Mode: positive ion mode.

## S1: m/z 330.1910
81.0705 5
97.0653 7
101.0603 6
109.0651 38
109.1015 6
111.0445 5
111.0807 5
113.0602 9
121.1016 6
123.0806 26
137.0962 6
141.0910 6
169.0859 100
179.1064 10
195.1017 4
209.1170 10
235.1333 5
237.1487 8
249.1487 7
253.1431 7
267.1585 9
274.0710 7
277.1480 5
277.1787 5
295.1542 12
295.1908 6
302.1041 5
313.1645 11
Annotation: Likely formula C16H24O6 ([M+NH4]+, ion C16H28NO6+). Estimated probability 0.95. Eluted at 393 s.
Peak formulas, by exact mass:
  313.1645 C16H25O6+ loss of NH3
  295.1542 C16H23O5+ loss of H2O + NH3
  267.1585 C15H23O4+ loss of CH5NO2
  253.1431 C14H21O4+ loss of C2H7NO2
  249.1487 C15H21O3+ loss of CH7NO3
  237.1487 C14H21O3+ loss of C2H7NO3
  235.1333 C14H19O3+ loss of C2H9NO3
  209.1170 C12H17O3+
  195.1017 C11H15O3+
  179.1064 C11H15O2+
  169.0859 C9H13O3+
  141.0910 C8H13O2+
  113.0602 C6H9O2+
  111.0807 C7H11O+
  111.0445 C6H7O2+
  109.1015 C8H13+
  109.0651 C7H9O+
  101.0603 C5H9O2+
  97.0653 C6H9O+
  81.0705 C6H9+

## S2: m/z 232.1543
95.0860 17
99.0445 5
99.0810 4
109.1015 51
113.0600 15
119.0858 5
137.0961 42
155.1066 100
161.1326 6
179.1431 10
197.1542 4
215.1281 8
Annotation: Ion formula C11H22NO4+; adduct and structure open. Estimated probability 1.00. Eluted at 386 s.
Peak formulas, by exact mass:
  215.1281 C11H19O4+ loss of NH3
  155.1066 C9H15O2+ loss of C2H7NO2
  119.0858 C9H11+
  113.0600 C6H9O2+
  109.1015 C8H13+
  99.0810 C6H11O+
  99.0445 C5H7O2+
  95.0860 C7H11+

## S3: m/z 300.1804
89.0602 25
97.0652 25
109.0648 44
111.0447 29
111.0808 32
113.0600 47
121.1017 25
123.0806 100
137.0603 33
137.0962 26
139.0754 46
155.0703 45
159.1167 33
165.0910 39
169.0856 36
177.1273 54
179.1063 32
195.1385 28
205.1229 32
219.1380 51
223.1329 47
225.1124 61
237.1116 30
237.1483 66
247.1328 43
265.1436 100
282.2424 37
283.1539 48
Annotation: Ion formula C15H26NO5+; adduct and structure open. Estimated probability 1.00. Eluted at 379 s.
Peak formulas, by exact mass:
  283.1539 C15H23O5+ loss of NH3
  265.1436 C15H21O4+ loss of H2O + NH3
  247.1328 C15H19O3+ loss of 2 H2O + NH3
  237.1483 C14H21O3+ loss of CH5NO2
  237.1116 C13H17O4+ loss of C2H9NO
  225.1124 C12H17O4+ loss of C3H9NO
  223.1329 C13H19O3+ loss of C2H7NO2
  219.1380 C14H19O2+ loss of CH7NO3
  205.1229 C13H17O2+ loss of C2H9NO3
  195.1385 C12H19O2+
  179.1063 C11H15O2+
  177.1273 C12H17O+
  169.0856 C9H13O3+
  165.0910 C10H13O2+
  159.1167 C12H15+
  155.0703 C8H11O3+
  139.0754 C8H11O2+
  137.0603 C8H9O2+
  113.0600 C6H9O2+
  111.0808 C7H11O+
  111.0447 C6H7O2+
  109.0648 C7H9O+
  97.0652 C6H9O+
  89.0602 C4H9O2+

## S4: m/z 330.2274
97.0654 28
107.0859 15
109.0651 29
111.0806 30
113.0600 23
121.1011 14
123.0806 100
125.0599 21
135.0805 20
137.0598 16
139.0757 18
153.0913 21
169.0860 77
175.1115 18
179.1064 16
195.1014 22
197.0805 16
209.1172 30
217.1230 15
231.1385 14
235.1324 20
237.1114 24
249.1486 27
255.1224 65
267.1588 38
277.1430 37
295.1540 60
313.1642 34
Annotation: Likely formula C17H28O5 ([M+NH4]+, ion C17H32NO5+). Estimated probability 0.96. Eluted at 373 s.
Peak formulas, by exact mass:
  267.1588 C15H23O4+ loss of C2H9NO
  249.1486 C15H21O3+ loss of C2H11NO2
  235.1324 C14H19O3+ loss of C3H13NO2
  231.1385 C15H19O2+ loss of C2H13NO3
  217.1230 C14H17O2+
  179.1064 C11H15O2+
  175.1115 C12H15O+
  169.0860 C9H13O3+
  153.0913 C9H13O2+
  139.0757 C8H11O2+
  137.0598 C8H9O2+
  135.0805 C9H11O+
  125.0599 C7H9O2+
  113.0600 C6H9O2+
  111.0806 C7H11O+
  109.0651 C7H9O+
  107.0859 C8H11+
  97.0654 C6H9O+

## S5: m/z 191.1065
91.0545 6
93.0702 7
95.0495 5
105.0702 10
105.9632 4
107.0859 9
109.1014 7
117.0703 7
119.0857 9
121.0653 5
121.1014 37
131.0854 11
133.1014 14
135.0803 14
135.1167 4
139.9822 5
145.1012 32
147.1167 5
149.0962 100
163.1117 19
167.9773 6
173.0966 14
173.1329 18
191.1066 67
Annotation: Ion formula C12H15O2+; adduct and structure open. Estimated probability 1.00. Eluted at 390 s.
Peak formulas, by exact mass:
  191.1066 C12H15O2+ precursor
  173.0966 C12H13O+ loss of H2O
  163.1117 C11H15O+ loss of CO
  149.0962 C10H13O+ loss of C2H2O
  147.1167 C11H15+ loss of CO2
  145.1012 C11H13+ loss of CH2O2
  135.1167 C10H15+ loss of C2O2
  135.0803 C9H11O+ loss of C3H4O
  133.1014 C10H13+ loss of C2H2O2
  131.0854 C10H11+ loss of C2H4O2
  121.0653 C8H9O+ loss of C4H6O
  119.0857 C9H11+ loss of C3H4O2
  117.0703 C9H9+ loss of C3H6O2
  109.1014 C8H13+ loss of C4H2O2
  107.0859 C8H11+ loss of C4H4O2
  105.0702 C8H9+ loss of C4H6O2
  95.0495 C6H7O+ loss of C6H8O
  93.0702 C7H9+ loss of C5H6O2
  91.0545 C7H7+

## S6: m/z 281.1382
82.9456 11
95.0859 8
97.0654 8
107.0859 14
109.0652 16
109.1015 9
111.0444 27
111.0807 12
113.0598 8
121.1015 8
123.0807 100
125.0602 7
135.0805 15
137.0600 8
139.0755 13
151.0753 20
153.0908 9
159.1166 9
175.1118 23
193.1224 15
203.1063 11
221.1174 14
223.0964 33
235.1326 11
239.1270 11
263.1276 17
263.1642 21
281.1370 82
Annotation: Ion formula C15H21O5+; adduct and structure open. Estimated probability 1.00. Eluted at 374 s.
Peak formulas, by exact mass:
  281.1370 C15H21O5+ precursor
  263.1276 C15H19O4+ loss of H2O
  239.1270 C13H19O4+ loss of C2H2O
  235.1326 C14H19O3+ loss of CH2O2
  223.0964 C12H15O4+ loss of C3H6O
  221.1174 C13H17O3+ loss of C2H4O2
  203.1063 C13H15O2+ loss of C2H6O3
  193.1224 C12H17O2+ loss of C3H4O3
  175.1118 C12H15O+
  159.1166 C12H15+
  153.0908 C9H13O2+
  151.0753 C9H11O2+
  139.0755 C8H11O2+
  137.0600 C8H9O2+
  135.0805 C9H11O+
  125.0602 C7H9O2+
  113.0598 C6H9O2+
  111.0807 C7H11O+
  111.0444 C6H7O2+
  109.1015 C8H13+
  109.0652 C7H9O+
  107.0859 C8H11+
  97.0654 C6H9O+
  95.0859 C7H11+

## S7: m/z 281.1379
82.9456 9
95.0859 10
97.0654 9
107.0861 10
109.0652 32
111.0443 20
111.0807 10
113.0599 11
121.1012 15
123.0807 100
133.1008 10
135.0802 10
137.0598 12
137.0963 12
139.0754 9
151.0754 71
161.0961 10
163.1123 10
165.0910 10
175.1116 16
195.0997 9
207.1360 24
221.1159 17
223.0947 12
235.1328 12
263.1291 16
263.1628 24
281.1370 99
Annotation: No annotation. Eluted at 386 s.

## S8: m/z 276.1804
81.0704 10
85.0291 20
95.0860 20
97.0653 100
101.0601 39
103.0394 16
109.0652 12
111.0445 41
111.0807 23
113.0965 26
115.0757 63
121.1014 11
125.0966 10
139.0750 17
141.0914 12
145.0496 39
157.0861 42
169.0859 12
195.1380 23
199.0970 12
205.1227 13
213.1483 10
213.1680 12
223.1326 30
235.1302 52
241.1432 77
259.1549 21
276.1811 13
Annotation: Likely formula C13H22O5 ([M+NH4]+, ion C13H26NO5+). Estimated probability 0.99. Eluted at 394 s.
Peak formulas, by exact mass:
  276.1811 C13H26NO5+ precursor
  259.1549 C13H23O5+ loss of NH3
  241.1432 C13H21O4+ loss of H2O + NH3
  223.1326 C13H19O3+ loss of 2 H2O + NH3
  213.1483 C12H21O3+ loss of CH5NO2
  205.1227 C13H17O2+ loss of H9NO3
  199.0970 C10H15O4+ loss of C3H11NO
  195.1380 C12H19O2+ loss of CH7NO3
  157.0861 C8H13O3+
  145.0496 C6H9O4+
  141.0914 C8H13O2+
  139.0750 C8H11O2+
  125.0966 C8H13O+
  115.0757 C6H11O2+
  113.0965 C7H13O+
  111.0807 C7H11O+
  111.0445 C6H7O2+
  109.0652 C7H9O+
  103.0394 C4H7O3+
  101.0601 C5H9O2+
  97.0653 C6H9O+
  95.0860 C7H11+
  85.0291 C4H5O2+
  81.0704 C6H9+

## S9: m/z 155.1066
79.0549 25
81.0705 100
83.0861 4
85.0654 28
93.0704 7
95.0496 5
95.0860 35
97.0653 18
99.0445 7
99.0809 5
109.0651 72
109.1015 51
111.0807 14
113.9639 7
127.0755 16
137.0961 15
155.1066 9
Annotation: Ion formula C9H15O2+; adduct and structure open. Estimated probability 1.00. Eluted at 382 s.
Peak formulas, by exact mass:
  155.1066 C9H15O2+ precursor
  127.0755 C7H11O2+ loss of C2H4
  111.0807 C7H11O+ loss of C2H4O
  109.1015 C8H13+ loss of CH2O2
  109.0651 C7H9O+ loss of C2H6O
  99.0809 C6H11O+ loss of C3H4O
  99.0445 C5H7O2+ loss of C4H8
  97.0653 C6H9O+ loss of C3H6O
  95.0860 C7H11+ loss of C2H4O2
  95.0496 C6H7O+ loss of C3H8O
  93.0704 C7H9+ loss of C2H6O2
  85.0654 C5H9O+ loss of C4H6O
  83.0861 C6H11+ loss of C3H4O2
  81.0705 C6H9+ loss of C3H6O2
  79.0549 C6H7+ loss of C3H8O2

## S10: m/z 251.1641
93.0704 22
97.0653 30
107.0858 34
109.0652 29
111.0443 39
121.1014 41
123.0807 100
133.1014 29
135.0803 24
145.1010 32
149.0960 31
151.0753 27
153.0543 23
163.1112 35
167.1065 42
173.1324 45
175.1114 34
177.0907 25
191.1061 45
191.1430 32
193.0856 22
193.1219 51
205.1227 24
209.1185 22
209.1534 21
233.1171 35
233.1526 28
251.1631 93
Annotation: Ion formula C15H23O3+; adduct and structure open. Estimated probability 1.00. Eluted at 372 s.
Peak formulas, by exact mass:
  251.1631 C15H23O3+ precursor
  209.1534 C13H21O2+ loss of C2H2O
  209.1185 C12H17O3+ loss of C3H6
  205.1227 C13H17O2+ loss of C2H6O
  193.1219 C12H17O2+ loss of C3H6O
  193.0856 C11H13O3+ loss of C4H10
  191.1430 C13H19O+ loss of C2H4O2
  191.1061 C12H15O2+ loss of C3H8O
  177.0907 C11H13O2+ loss of C4H10O
  175.1114 C12H15O+ loss of C3H8O2
  173.1324 C13H17+ loss of C2H6O3
  167.1065 C10H15O2+ loss of C5H8O
  153.0543 C8H9O3+ loss of C7H14
  151.0753 C9H11O2+
  149.0960 C10H13O+
  145.1010 C11H13+
  135.0803 C9H11O+
  133.1014 C10H13+
  111.0443 C6H7O2+
  109.0652 C7H9O+
  107.0858 C8H11+
  97.0653 C6H9O+
  93.0704 C7H9+

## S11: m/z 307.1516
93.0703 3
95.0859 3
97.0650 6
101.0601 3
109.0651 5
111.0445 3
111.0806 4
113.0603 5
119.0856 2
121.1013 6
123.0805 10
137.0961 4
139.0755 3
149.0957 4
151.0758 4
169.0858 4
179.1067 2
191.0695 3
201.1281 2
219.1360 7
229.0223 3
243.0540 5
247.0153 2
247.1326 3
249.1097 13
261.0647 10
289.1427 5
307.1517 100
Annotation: Likely formula C15H24O5 ([M+Na]+, ion C15H24NaO5+). Estimated probability 0.93. Eluted at 378 s.
Peak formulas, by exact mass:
  307.1517 C15H24NaO5+ precursor
  289.1427 C15H22NaO4+ loss of H2O
  249.1097 C12H18NaO4+ loss of C3H6O
  219.1360 C12H20NaO2+ loss of C3H4O3
  201.1281 C14H17O+
  191.0695 C9H12NaO3+
  179.1067 C11H15O2+
  169.0858 C9H13O3+
  151.0758 C9H11O2+
  149.0957 C10H13O+
  139.0755 C8H11O2+
  119.0856 C9H11+
  113.0603 C6H9O2+
  111.0806 C7H11O+
  111.0445 C6H7O2+
  109.0651 C7H9O+
  101.0601 C5H9O2+
  97.0650 C6H9O+
  95.0859 C7H11+
  93.0703 C7H9+

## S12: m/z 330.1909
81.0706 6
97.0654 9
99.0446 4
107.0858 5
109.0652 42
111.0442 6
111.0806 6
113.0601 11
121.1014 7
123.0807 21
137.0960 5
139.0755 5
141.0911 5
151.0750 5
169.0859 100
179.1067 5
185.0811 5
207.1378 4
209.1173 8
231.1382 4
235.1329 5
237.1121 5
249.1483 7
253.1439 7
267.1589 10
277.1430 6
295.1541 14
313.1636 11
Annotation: Likely formula C16H24O6 ([M+NH4]+, ion C16H28NO6+). Estimated probability 0.97. Eluted at 387 s.
Peak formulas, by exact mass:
  313.1636 C16H25O6+ loss of NH3
  295.1541 C16H23O5+ loss of H2O + NH3
  277.1430 C16H21O4+ loss of 2 H2O + NH3
  267.1589 C15H23O4+ loss of CH5NO2
  253.1439 C14H21O4+ loss of C2H7NO2
  249.1483 C15H21O3+ loss of CH7NO3
  237.1121 C13H17O4+ loss of C3H11NO2
  235.1329 C14H19O3+ loss of C2H9NO3
  231.1382 C15H19O2+ loss of CH9NO4
  209.1173 C12H17O3+
  207.1378 C13H19O2+
  185.0811 C9H13O4+
  179.1067 C11H15O2+
  169.0859 C9H13O3+
  151.0750 C9H11O2+
  141.0911 C8H13O2+
  139.0755 C8H11O2+
  113.0601 C6H9O2+
  111.0806 C7H11O+
  111.0442 C6H7O2+
  109.0652 C7H9O+
  107.0858 C8H11+
  99.0446 C5H7O2+
  97.0654 C6H9O+
  81.0706 C6H9+

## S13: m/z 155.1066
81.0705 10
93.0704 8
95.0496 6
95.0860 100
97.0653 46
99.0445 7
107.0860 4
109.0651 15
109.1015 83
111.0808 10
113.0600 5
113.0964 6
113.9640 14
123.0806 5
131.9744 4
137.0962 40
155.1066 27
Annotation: Ion formula C9H15O2+; adduct and structure open. Estimated probability 1.00. Eluted at 373 s.
Peak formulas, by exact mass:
  155.1066 C9H15O2+ precursor
  113.0964 C7H13O+ loss of C2H2O
  113.0600 C6H9O2+ loss of C3H6
  111.0808 C7H11O+ loss of C2H4O
  109.1015 C8H13+ loss of CH2O2
  109.0651 C7H9O+ loss of C2H6O
  107.0860 C8H11+ loss of CH4O2
  99.0445 C5H7O2+ loss of C4H8
  97.0653 C6H9O+ loss of C3H6O
  95.0860 C7H11+ loss of C2H4O2
  95.0496 C6H7O+ loss of C3H8O
  93.0704 C7H9+ loss of C2H6O2
  81.0705 C6H9+ loss of C3H6O2

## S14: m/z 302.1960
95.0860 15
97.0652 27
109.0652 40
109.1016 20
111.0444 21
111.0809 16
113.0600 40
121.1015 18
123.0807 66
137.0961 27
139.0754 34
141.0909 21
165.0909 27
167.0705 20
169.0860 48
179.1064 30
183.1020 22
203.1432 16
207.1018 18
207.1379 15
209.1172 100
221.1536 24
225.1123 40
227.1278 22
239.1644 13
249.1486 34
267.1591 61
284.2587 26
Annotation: Likely formula C15H24O5 ([M+NH4]+, ion C15H28NO5+). Estimated probability 0.96. Eluted at 393 s.
Peak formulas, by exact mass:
  267.1591 C15H23O4+ loss of H2O + NH3
  249.1486 C15H21O3+ loss of 2 H2O + NH3
  239.1644 C14H23O3+ loss of CH5NO2
  227.1278 C12H19O4+ loss of C3H9NO
  225.1123 C12H17O4+ loss of C3H11NO
  221.1536 C14H21O2+ loss of CH7NO3
  209.1172 C12H17O3+ loss of C3H11NO2
  207.1379 C13H19O2+ loss of C2H9NO3
  207.1018 C12H15O3+ loss of C3H13NO2
  203.1432 C14H19O+ loss of CH9NO4
  183.1020 C10H15O3+
  169.0860 C9H13O3+
  165.0909 C10H13O2+
  141.0909 C8H13O2+
  139.0754 C8H11O2+
  113.0600 C6H9O2+
  111.0809 C7H11O+
  111.0444 C6H7O2+
  109.1016 C8H13+
  109.0652 C7H9O+
  97.0652 C6H9O+
  95.0860 C7H11+

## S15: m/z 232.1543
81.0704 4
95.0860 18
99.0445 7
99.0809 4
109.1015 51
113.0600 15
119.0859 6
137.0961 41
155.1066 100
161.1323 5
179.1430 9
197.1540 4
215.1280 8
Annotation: Ion formula C11H22NO4+; adduct and structure open. Estimated probability 1.00. Eluted at 380 s.
Peak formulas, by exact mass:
  215.1280 C11H19O4+ loss of NH3
  155.1066 C9H15O2+ loss of C2H7NO2
  119.0859 C9H11+
  113.0600 C6H9O2+
  109.1015 C8H13+
  99.0809 C6H11O+
  99.0445 C5H7O2+
  95.0860 C7H11+
  81.0704 C6H9+

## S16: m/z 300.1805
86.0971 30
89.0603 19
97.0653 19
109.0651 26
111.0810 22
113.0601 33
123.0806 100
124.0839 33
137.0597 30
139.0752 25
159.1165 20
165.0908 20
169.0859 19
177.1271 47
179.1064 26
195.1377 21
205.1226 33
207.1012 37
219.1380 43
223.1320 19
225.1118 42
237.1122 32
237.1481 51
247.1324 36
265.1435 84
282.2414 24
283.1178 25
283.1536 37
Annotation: Ion formula C15H26NO5+; adduct and structure open. Estimated probability 1.00. Eluted at 372 s.
Peak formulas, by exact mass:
  283.1536 C15H23O5+ loss of NH3
  265.1435 C15H21O4+ loss of H2O + NH3
  247.1324 C15H19O3+ loss of 2 H2O + NH3
  237.1481 C14H21O3+ loss of CH5NO2
  237.1122 C13H17O4+ loss of C2H9NO
  225.1118 C12H17O4+ loss of C3H9NO
  219.1380 C14H19O2+ loss of CH7NO3
  207.1012 C12H15O3+ loss of C3H11NO2
  205.1226 C13H17O2+ loss of C2H9NO3
  195.1377 C12H19O2+
  179.1064 C11H15O2+
  177.1271 C12H17O+
  169.0859 C9H13O3+
  165.0908 C10H13O2+
  159.1165 C12H15+
  139.0752 C8H11O2+
  137.0597 C8H9O2+
  113.0601 C6H9O2+
  111.0810 C7H11O+
  109.0651 C7H9O+
  97.0653 C6H9O+
  89.0603 C4H9O2+

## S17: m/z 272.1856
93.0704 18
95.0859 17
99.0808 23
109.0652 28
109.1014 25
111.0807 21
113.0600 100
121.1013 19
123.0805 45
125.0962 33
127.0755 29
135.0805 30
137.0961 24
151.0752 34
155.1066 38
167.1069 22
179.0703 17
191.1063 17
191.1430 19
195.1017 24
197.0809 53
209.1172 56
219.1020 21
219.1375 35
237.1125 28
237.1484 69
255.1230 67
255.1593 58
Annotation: Likely formula C14H22O4 ([M+NH4]+, ion C14H26NO4+). Estimated probability 0.97. Eluted at 389 s.
Peak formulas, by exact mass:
  255.1593 C14H23O4+ loss of NH3
  237.1484 C14H21O3+ loss of H2O + NH3
  219.1375 C14H19O2+ loss of 2 H2O + NH3
  209.1172 C12H17O3+ loss of C2H9NO
  195.1017 C11H15O3+ loss of C3H11NO
  191.1430 C13H19O+ loss of CH7NO3
  191.1063 C12H15O2+ loss of C2H11NO2
  167.1069 C10H15O2+
  155.1066 C9H15O2+
  135.0805 C9H11O+
  127.0755 C7H11O2+
  125.0962 C8H13O+
  113.0600 C6H9O2+
  111.0807 C7H11O+
  109.1014 C8H13+
  109.0652 C7H9O+
  99.0808 C6H11O+
  95.0859 C7H11+
  93.0704 C7H9+

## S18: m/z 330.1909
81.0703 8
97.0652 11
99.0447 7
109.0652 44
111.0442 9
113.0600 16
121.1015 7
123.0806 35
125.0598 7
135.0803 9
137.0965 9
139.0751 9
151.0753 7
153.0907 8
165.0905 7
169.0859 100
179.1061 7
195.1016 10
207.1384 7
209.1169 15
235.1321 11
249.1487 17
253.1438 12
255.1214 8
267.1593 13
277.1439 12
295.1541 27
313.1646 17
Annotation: Likely formula C16H24O6 ([M+NH4]+, ion C16H28NO6+). Estimated probability 0.95. Eluted at 381 s.
Peak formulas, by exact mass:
  313.1646 C16H25O6+ loss of NH3
  295.1541 C16H23O5+ loss of H2O + NH3
  277.1439 C16H21O4+ loss of 2 H2O + NH3
  267.1593 C15H23O4+ loss of CH5NO2
  253.1438 C14H21O4+ loss of C2H7NO2
  249.1487 C15H21O3+ loss of CH7NO3
  235.1321 C14H19O3+ loss of C2H9NO3
  209.1169 C12H17O3+
  207.1384 C13H19O2+
  195.1016 C11H15O3+
  179.1061 C11H15O2+
  169.0859 C9H13O3+
  165.0905 C10H13O2+
  153.0907 C9H13O2+
  151.0753 C9H11O2+
  139.0751 C8H11O2+
  135.0803 C9H11O+
  125.0598 C7H9O2+
  113.0600 C6H9O2+
  111.0442 C6H7O2+
  109.0652 C7H9O+
  99.0447 C5H7O2+
  97.0652 C6H9O+
  81.0703 C6H9+

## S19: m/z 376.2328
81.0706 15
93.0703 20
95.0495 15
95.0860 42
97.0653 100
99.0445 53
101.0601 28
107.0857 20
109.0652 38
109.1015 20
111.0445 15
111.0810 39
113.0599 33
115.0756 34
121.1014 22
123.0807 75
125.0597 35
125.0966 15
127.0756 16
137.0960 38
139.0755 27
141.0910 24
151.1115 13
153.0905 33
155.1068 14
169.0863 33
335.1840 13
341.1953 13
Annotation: Likely formula C18H30O7 ([M+NH4]+, ion C18H34NO7+). Estimated probability 0.92. Eluted at 373 s.
Peak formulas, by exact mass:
  341.1953 C18H29O6+ loss of H2O + NH3
  169.0863 C9H13O3+
  155.1068 C9H15O2+
  153.0905 C9H13O2+
  151.1115 C10H15O+
  141.0910 C8H13O2+
  139.0755 C8H11O2+
  127.0756 C7H11O2+
  125.0966 C8H13O+
  125.0597 C7H9O2+
  115.0756 C6H11O2+
  113.0599 C6H9O2+
  111.0810 C7H11O+
  111.0445 C6H7O2+
  109.1015 C8H13+
  109.0652 C7H9O+
  107.0857 C8H11+
  101.0601 C5H9O2+
  99.0445 C5H7O2+
  97.0653 C6H9O+
  95.0860 C7H11+
  95.0495 C6H7O+
  93.0703 C7H9+
  81.0706 C6H9+

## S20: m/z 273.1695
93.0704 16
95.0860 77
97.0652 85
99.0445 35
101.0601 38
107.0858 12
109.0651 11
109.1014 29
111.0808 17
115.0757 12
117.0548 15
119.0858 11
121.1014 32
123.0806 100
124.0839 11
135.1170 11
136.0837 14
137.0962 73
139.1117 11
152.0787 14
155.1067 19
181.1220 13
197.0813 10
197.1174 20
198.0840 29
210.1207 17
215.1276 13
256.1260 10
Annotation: Ion formula C14H25O5+; adduct and structure open. Estimated probability 0.91. Eluted at 378 s.
Peak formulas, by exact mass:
  215.1276 C11H19O4+ loss of C3H6O
  197.1174 C11H17O3+ loss of C3H8O2
  181.1220 C11H17O2+ loss of C3H8O3
  155.1067 C9H15O2+
  139.1117 C9H15O+
  135.1170 C10H15+
  119.0858 C9H11+
  117.0548 C5H9O3+
  115.0757 C6H11O2+
  111.0808 C7H11O+
  109.1014 C8H13+
  109.0651 C7H9O+
  107.0858 C8H11+
  101.0601 C5H9O2+
  99.0445 C5H7O2+
  97.0652 C6H9O+
  95.0860 C7H11+
  93.0704 C7H9+

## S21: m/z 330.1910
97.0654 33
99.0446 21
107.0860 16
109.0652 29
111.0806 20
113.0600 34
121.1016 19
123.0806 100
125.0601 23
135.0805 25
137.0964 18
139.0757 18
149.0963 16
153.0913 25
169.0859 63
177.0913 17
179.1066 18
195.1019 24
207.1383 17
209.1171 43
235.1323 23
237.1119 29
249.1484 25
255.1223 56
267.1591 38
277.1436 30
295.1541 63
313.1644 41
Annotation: Ion formula C16H28NO6+; adduct and structure open. Estimated probability 1.00. Eluted at 375 s.
Peak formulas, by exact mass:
  313.1644 C16H25O6+ loss of NH3
  295.1541 C16H23O5+ loss of H2O + NH3
  277.1436 C16H21O4+ loss of 2 H2O + NH3
  267.1591 C15H23O4+ loss of CH5NO2
  255.1223 C13H19O5+ loss of C3H9NO
  249.1484 C15H21O3+ loss of CH7NO3
  237.1119 C13H17O4+ loss of C3H11NO2
  235.1323 C14H19O3+ loss of C2H9NO3
  209.1171 C12H17O3+
  207.1383 C13H19O2+
  195.1019 C11H15O3+
  179.1066 C11H15O2+
  177.0913 C11H13O2+
  169.0859 C9H13O3+
  153.0913 C9H13O2+
  149.0963 C10H13O+
  139.0757 C8H11O2+
  135.0805 C9H11O+
  125.0601 C7H9O2+
  113.0600 C6H9O2+
  111.0806 C7H11O+
  109.0652 C7H9O+
  107.0860 C8H11+
  99.0446 C5H7O2+
  97.0654 C6H9O+

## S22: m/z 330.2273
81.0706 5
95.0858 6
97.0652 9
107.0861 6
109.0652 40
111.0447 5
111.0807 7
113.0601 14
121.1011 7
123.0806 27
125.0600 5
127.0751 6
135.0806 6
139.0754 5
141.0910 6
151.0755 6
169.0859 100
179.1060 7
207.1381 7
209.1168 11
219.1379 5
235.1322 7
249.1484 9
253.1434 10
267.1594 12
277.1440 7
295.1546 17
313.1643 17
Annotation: Likely formula C17H28O5 ([M+NH4]+, ion C17H32NO5+). Estimated probability 0.97. Eluted at 385 s.
Peak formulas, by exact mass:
  267.1594 C15H23O4+ loss of C2H9NO
  253.1434 C14H21O4+ loss of C3H11NO
  249.1484 C15H21O3+ loss of C2H11NO2
  235.1322 C14H19O3+ loss of C3H13NO2
  219.1379 C14H19O2+
  169.0859 C9H13O3+
  151.0755 C9H11O2+
  141.0910 C8H13O2+
  139.0754 C8H11O2+
  135.0806 C9H11O+
  127.0751 C7H11O2+
  125.0600 C7H9O2+
  113.0601 C6H9O2+
  111.0807 C7H11O+
  111.0447 C6H7O2+
  109.0652 C7H9O+
  107.0861 C8H11+
  97.0652 C6H9O+
  95.0858 C7H11+
  81.0706 C6H9+

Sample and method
Instrument: Q Exactive
Study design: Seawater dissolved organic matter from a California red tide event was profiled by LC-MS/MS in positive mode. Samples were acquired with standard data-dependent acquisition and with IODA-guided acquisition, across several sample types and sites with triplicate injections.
Run type: blank
Method: IODA acquisition, positive mode
Title: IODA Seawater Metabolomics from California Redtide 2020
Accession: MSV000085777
